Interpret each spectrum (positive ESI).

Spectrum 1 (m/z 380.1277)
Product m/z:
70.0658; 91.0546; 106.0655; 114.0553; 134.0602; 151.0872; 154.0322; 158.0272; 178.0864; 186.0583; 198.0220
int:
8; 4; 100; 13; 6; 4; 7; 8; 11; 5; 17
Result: Ion C17H22N3O5S+, likely [M+H]+ of C17H21N3O5S; structure open. Likely class: Carboxylic acids and derivatives. Estimated probability 0.97. tR 3.1 min.
Possible structures for C17H21N3O5S [M+H]+ (probability): COC(=O)C(NC(=O)C(N)c1ccccc1)C1NC(C(=O)O)=C(C)CS1 (in silico) (0.07) | COC1(NC(=O)C(N)c2ccccc2)C(=O)N2C(C(=O)O)C(C)(C)SC21 (0.06) | not listed (0.87)
Fragment ions: 70.0658 C4H8N+ | 91.0546 C7H7+ | 106.0655 C7H8N+ | 114.0553 C5H8NO2+ | 134.0602 C8H8NO+ | 151.0872 C8H11N2O+ | 154.0322 C7H8NOS+ | 158.0272 C6H8NO2S+ | 178.0864 C10H12NO2+ | 186.0583 C8H12NO2S+ | 198.0220 C8H8NO3S+

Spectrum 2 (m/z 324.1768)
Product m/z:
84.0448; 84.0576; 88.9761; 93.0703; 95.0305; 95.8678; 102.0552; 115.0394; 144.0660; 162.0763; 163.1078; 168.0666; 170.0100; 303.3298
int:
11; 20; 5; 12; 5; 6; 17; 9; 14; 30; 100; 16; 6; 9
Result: Ion C12H26N3O7+, likely [M+H]+ of C12H25N3O7; structure open. Likely class: Organooxygen compounds. Estimated probability 0.93. tR 3.3 min.
Possible structures for C12H25N3O7 [M+H]+ (probability): 4-O-(6-Amino-6-deoxy-glucopyranosyl)-2-deoxy-streptamine, NCC1OC(OC2C(N)CC(N)C(O)C2O)C(O)C(O)C1O (0.28) | Paromamine, NC1CC(N)C(OC2OC(CO)C(O)C(O)C2N)C(O)C1O (0.25) | not listed (0.47)
Fragment ions: 84.0448 C4H6NO+ | 93.0703 C7H9+ | 102.0552 C4H8NO2+ | 115.0394 C5H7O3+ | 144.0660 C6H10NO3+ | 162.0763 C6H12NO4+ | 163.1078 C6H15N2O3+ | 168.0666 C8H10NO3+

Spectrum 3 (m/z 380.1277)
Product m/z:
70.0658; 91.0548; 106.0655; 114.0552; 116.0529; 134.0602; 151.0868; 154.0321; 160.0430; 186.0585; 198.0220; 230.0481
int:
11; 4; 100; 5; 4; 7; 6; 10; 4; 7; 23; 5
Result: Ion C17H22N3O5S+, likely [M+H]+ of C17H21N3O5S; structure open. Likely class: Carboxylic acids and derivatives. Estimated probability 0.96. tR 2.9 min.
Possible structures for C17H21N3O5S [M+H]+ (probability): COC(=O)C(NC(=O)C(N)c1ccccc1)C1NC(C(=O)O)=C(C)CS1 (in silico) (0.07) | COC1(NC(=O)C(N)c2ccccc2)C(=O)N2C(C(=O)O)C(C)(C)SC21 (0.06) | not listed (0.87)
Fragment ions: 70.0658 C4H8N+ | 91.0548 C7H7+ | 106.0655 C7H8N+ | 114.0552 C5H8NO2+ | 116.0529 C5H10NS+ | 134.0602 C8H8NO+ | 151.0868 C8H11N2O+ | 154.0321 C7H8NOS+ | 160.0430 C6H10NO2S+ | 186.0585 C8H12NO2S+ | 198.0220 C8H8NO3S+ | 230.0481 C9H12NO4S+

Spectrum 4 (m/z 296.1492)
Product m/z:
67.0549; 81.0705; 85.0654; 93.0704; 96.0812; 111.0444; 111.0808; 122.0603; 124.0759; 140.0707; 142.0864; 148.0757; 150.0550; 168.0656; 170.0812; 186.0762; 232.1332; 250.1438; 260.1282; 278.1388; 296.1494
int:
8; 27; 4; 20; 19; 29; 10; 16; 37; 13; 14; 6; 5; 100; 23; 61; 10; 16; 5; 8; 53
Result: The ion is C15H22NO5+. Likely class: Carboxylic acids and derivatives. Estimated probability 1.00. tR 3.3 min.
Fragment ions: 67.0549 C5H7+ | 81.0705 C6H9+ | 85.0654 C5H9O+ | 93.0704 C7H9+ | 96.0812 C6H10N+ | 111.0444 C6H7O2+ | 111.0808 C7H11O+ | 122.0603 C7H8NO+ | 124.0759 C7H10NO+ | 140.0707 C7H10NO2+ | 142.0864 C7H12NO2+ | 148.0757 C9H10NO+ | 150.0550 C8H8NO2+ | 168.0656 C8H10NO3+ | 170.0812 C8H12NO3+ | 186.0762 C8H12NO4+ | 232.1332 C14H18NO2+ (CH2O2 + H2O lost) | 250.1438 C14H20NO3+ (CH2O2 lost) | 260.1282 C15H18NO3+ (2 H2O lost) | 278.1388 C15H20NO4+ (H2O lost) | 296.1494 C15H22NO5+ (precursor)

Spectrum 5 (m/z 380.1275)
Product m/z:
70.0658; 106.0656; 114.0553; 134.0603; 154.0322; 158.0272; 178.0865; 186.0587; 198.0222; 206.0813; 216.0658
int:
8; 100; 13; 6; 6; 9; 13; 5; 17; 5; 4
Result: Ion C17H22N3O5S+, likely [M+H]+ of C17H21N3O5S; structure open. Likely class: Carboxylic acids and derivatives. Estimated probability 0.97. tR 3.0 min.
Possible structures for C17H21N3O5S [M+H]+ (probability): COC(=O)C(NC(=O)C(N)c1ccccc1)C1NC(C(=O)O)=C(C)CS1 (in silico) (0.07) | COC1(NC(=O)C(N)c2ccccc2)C(=O)N2C(C(=O)O)C(C)(C)SC21 (0.06) | not listed (0.87)
Fragment ions: 70.0658 C4H8N+ | 106.0656 C7H8N+ | 114.0553 C5H8NO2+ | 134.0603 C8H8NO+ | 154.0322 C7H8NOS+ | 158.0272 C6H8NO2S+ | 178.0865 C10H12NO2+ | 186.0587 C8H12NO2S+ | 198.0222 C8H8NO3S+ | 206.0813 C11H12NO3+

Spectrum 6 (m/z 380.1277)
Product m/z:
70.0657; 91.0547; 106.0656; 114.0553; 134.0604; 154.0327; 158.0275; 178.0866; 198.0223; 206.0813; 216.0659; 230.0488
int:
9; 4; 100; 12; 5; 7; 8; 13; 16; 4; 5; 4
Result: Ion C17H22N3O5S+, likely [M+H]+ of C17H21N3O5S; structure open. Likely class: Carboxylic acids and derivatives. Estimated probability 0.97. tR 3.2 min.
Possible structures for C17H21N3O5S [M+H]+ (probability): COC(=O)C(NC(=O)C(N)c1ccccc1)C1NC(C(=O)O)=C(C)CS1 (in silico) (0.07) | COC1(NC(=O)C(N)c2ccccc2)C(=O)N2C(C(=O)O)C(C)(C)SC21 (0.06) | not listed (0.87)
Fragment ions: 70.0657 C4H8N+ | 91.0547 C7H7+ | 106.0656 C7H8N+ | 114.0553 C5H8NO2+ | 134.0604 C8H8NO+ | 154.0327 C7H8NOS+ | 158.0275 C6H8NO2S+ | 178.0866 C10H12NO2+ | 198.0223 C8H8NO3S+ | 206.0813 C11H12NO3+ | 230.0488 C9H12NO4S+

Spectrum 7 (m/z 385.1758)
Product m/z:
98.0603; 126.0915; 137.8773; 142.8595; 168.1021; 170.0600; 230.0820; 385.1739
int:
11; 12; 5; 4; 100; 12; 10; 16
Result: Ion C21H25N2O5+, likely [M+H]+ of C21H24N2O5; structure open. Estimated probability 0.91. tR 3.3 min.
Fragment ions: 98.0603 C5H8NO+ | 126.0915 C7H12NO+ | 168.1021 C9H14NO2+ | 170.0600 C11H8NO+ | 230.0820 C13H12NO3+ | 385.1739 C21H25N2O5+ (precursor)

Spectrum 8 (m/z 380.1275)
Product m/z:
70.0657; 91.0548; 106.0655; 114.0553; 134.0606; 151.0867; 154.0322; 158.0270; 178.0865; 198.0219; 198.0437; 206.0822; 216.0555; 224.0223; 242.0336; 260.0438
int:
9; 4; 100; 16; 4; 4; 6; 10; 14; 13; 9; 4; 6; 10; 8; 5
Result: Ion C17H22N3O5S+, likely [M+H]+ of C17H21N3O5S; structure open. Likely class: Carboxylic acids and derivatives. Estimated probability 0.94. tR 3.3 min.
Possible structures for C17H21N3O5S [M+H]+ (probability): COC(=O)C(NC(=O)C(N)c1ccccc1)C1NC(C(=O)O)=C(C)CS1 (in silico) (0.07) | COC1(NC(=O)C(N)c2ccccc2)C(=O)N2C(C(=O)O)C(C)(C)SC21 (0.06) | not listed (0.87)
Fragment ions: 70.0657 C4H8N+ | 91.0548 C7H7+ | 106.0655 C7H8N+ | 114.0553 C5H8NO2+ | 134.0606 C8H8NO+ | 151.0867 C8H11N2O+ | 154.0322 C7H8NOS+ | 158.0270 C6H8NO2S+ | 178.0865 C10H12NO2+ | 198.0219 C8H8NO3S+ | 198.0437 C5H12NO5S+ | 206.0822 C11H12NO3+

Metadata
Mass spectrometer: Q Exactive HF
Preparation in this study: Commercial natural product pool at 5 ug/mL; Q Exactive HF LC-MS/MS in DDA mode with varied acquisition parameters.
Method: DDA, monoisotopic selection off
Dose: 5 ug/mL
Material: commercial natural products pool
Study: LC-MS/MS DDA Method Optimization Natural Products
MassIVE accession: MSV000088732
